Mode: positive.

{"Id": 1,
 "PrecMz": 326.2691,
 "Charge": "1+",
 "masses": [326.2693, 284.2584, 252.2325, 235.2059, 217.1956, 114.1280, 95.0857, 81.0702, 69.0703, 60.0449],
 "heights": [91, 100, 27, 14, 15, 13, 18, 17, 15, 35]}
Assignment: Composition C19H36NO3+; not identified further. Confidence 0.98. Elutes at 5.2 min.
Peak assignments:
  326.2693 C19H36NO3+ (precursor)
  284.2584 C17H34NO2+ loss of C2H2O
  252.2325 C16H30NO+ loss of C3H6O2
  235.2059 C16H27O+ loss of C3H9NO2
  217.1956 C16H25+ loss of C3H11NO3
  114.1280 C7H16N+
  95.0857 C7H11+
  81.0702 C6H9+
  69.0703 C5H9+
  60.0449 C2H6NO+

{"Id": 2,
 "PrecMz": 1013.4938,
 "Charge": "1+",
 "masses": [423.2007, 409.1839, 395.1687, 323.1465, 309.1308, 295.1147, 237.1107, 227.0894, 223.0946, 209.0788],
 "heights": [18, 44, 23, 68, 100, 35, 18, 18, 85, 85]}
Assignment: Unknown. Elutes at 5.2 min.

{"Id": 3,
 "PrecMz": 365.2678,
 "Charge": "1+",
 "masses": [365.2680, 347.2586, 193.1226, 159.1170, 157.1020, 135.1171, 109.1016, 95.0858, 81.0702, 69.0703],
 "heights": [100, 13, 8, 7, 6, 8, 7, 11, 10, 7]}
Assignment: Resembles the [M+H]+ spectrum of FA 20:3 (m/z 307.2632); the precursor differs by +C2H2O2. Likely C22H36O4, observed as [M+H]+. The formula is firmer than the structure. Elutes at 5.2 min.
Peak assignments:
  365.2680 C22H37O4+ (precursor)
  347.2586 C22H35O3+ loss of H2O
  193.1226 C12H17O2+ loss of C10H20O2
  159.1170 C12H15+
  135.1171 C10H15+
  109.1016 C8H13+
  95.0858 C7H11+
  81.0702 C6H9+
  69.0703 C5H9+

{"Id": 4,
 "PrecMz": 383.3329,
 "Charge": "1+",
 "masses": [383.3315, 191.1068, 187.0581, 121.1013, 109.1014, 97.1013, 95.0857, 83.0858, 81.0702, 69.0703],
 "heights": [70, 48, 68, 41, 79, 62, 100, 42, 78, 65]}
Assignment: Tentative composition C27H43O+. Likely class: Steroids and steroid derivatives. Confidence 0.86. Elutes at 5.2 min.
Peak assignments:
  383.3315 C27H43O+ (precursor)
  121.1013 C9H13+
  109.1014 C8H13+
  97.1013 C7H13+
  95.0857 C7H11+
  83.0858 C6H11+
  81.0702 C6H9+
  69.0703 C5H9+

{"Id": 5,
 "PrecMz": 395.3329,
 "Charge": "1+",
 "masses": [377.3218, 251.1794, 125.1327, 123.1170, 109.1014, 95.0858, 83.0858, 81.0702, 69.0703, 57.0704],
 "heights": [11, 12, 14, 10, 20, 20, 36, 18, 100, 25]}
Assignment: Likely formula C28H42O ([M+H]+, ion C28H43O+). Likely class: Steroids and steroid derivatives. Confidence 0.75. Elutes at 5.3 min.
Chance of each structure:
  CC(C)C(C)C=CC(C)C1CC=C2C3=C(CCC21C)C1(C)CCC(O)CC1=CC3 as [M+H]+ 18%
  Cerevisterol, CC(C)C(C)C=CC(C)C1CCC2C3=CC(O)C4(O)CC(O)CCC4(C)C3CCC21C as [M+H-2H2O]+ 14%
  something else 68%
Peak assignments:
  377.3218 C28H41+ loss of H2O
  251.1794 C19H23+ loss of C9H20O
  125.1327 C9H17+
  123.1170 C9H15+
  109.1014 C8H13+
  95.0858 C7H11+
  83.0858 C6H11+
  81.0702 C6H9+
  69.0703 C5H9+
  57.0704 C4H9+

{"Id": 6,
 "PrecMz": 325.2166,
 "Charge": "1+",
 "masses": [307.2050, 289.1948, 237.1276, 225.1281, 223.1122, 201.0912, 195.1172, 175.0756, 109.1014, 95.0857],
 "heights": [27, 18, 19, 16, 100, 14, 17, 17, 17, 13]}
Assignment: Composition C22H29O2+; not identified further. Confidence 0.99. Elutes at 5.3 min.
Peak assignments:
  307.2050 C22H27O+ loss of H2O
  289.1948 C22H25+ loss of 2 H2O
  237.1276 C17H17O+ loss of C5H12O
  225.1281 C16H17O+ loss of C6H12O
  223.1122 C16H15O+ loss of C6H14O
  201.0912 C13H13O2+ loss of C9H16
  195.1172 C15H15+ loss of C7H14O2
  175.0756 C11H11O2+ loss of C11H18
  109.1014 C8H13+
  95.0857 C7H11+

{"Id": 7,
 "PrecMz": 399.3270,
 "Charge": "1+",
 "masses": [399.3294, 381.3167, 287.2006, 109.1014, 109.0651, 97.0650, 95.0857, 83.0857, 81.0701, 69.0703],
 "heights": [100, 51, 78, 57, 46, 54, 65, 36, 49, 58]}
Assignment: Composition C27H43O2+; not identified further. Confidence 0.98. Elutes at 5.3 min.
Peak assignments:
  399.3294 C27H43O2+ (precursor)
  381.3167 C27H41O+ loss of H2O
  287.2006 C19H27O2+ loss of C8H16
  109.1014 C8H13+
  109.0651 C7H9O+
  97.0650 C6H9O+
  95.0857 C7H11+
  83.0857 C6H11+
  81.0701 C6H9+
  69.0703 C5H9+

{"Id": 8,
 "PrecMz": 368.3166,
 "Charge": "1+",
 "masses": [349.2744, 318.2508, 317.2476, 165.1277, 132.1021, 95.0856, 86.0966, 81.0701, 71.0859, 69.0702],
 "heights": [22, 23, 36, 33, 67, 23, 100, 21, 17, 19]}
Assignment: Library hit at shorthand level: FA 16:1 amide of leucine | C22H41NO3 | [M+H]+. Elutes at 5.3 min.
Peak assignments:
  165.1277 C11H17O+
  132.1021 C6H14NO2+
  95.0856 C7H11+
  86.0966 C5H12N+
  81.0701 C6H9+
  71.0859 C5H11+
  69.0702 C5H9+

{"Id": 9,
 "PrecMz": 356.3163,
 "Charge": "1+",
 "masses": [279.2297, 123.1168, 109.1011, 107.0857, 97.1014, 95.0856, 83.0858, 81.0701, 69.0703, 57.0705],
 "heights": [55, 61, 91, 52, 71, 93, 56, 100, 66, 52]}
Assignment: Composition C21H42NO3+; not identified further. Confidence 1.00. Elutes at 5.3 min.
Peak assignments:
  123.1168 C9H15+
  109.1011 C8H13+
  107.0857 C8H11+
  97.1014 C7H13+
  95.0856 C7H11+
  83.0858 C6H11+
  81.0701 C6H9+
  69.0703 C5H9+
  57.0705 C4H9+

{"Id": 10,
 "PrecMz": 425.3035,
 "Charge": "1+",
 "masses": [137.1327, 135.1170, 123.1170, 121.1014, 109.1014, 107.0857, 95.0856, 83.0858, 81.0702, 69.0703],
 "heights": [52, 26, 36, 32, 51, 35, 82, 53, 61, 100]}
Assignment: Composition C28H41O3+; not identified further. Confidence 0.92. Elutes at 5.3 min.
Peak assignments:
  137.1327 C10H17+
  135.1170 C10H15+
  123.1170 C9H15+
  121.1014 C9H13+
  109.1014 C8H13+
  107.0857 C8H11+
  95.0856 C7H11+
  83.0858 C6H11+
  81.0702 C6H9+
  69.0703 C5H9+

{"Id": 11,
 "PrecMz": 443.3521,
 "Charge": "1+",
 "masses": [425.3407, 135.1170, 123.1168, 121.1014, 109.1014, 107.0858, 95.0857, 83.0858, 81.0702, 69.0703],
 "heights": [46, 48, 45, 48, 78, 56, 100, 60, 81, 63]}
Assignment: Composition C29H47O3+; not identified further. Confidence 1.00. Elutes at 5.4 min.
Peak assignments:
  425.3407 C29H45O2+ loss of H2O
  135.1170 C10H15+
  123.1168 C9H15+
  121.1014 C9H13+
  109.1014 C8H13+
  107.0858 C8H11+
  95.0857 C7H11+
  83.0858 C6H11+
  81.0702 C6H9+
  69.0703 C5H9+

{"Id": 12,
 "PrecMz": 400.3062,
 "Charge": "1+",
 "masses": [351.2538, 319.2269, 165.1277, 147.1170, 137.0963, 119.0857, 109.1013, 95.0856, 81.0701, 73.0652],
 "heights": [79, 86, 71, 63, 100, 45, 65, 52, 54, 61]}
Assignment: Likely formula C22H38O5 ([M+NH4]+, ion C22H42NO5+). Confidence 0.94. Elutes at 5.4 min.
Peak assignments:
  351.2538 C21H35O4+ loss of CH7NO
  319.2269 C20H31O3+ loss of C2H11NO2
  165.1277 C11H17O+
  147.1170 C11H15+
  137.0963 C9H13O+
  119.0857 C9H11+
  109.1013 C8H13+
  95.0856 C7H11+
  81.0701 C6H9+
  73.0652 C4H9O+

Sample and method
Source given for the study: environmental samples
Instrument: Q Exactive
Preparation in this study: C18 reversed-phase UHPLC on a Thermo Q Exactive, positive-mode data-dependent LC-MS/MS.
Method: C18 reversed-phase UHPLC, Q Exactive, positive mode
Dataset: EMP 500 Metabolomics
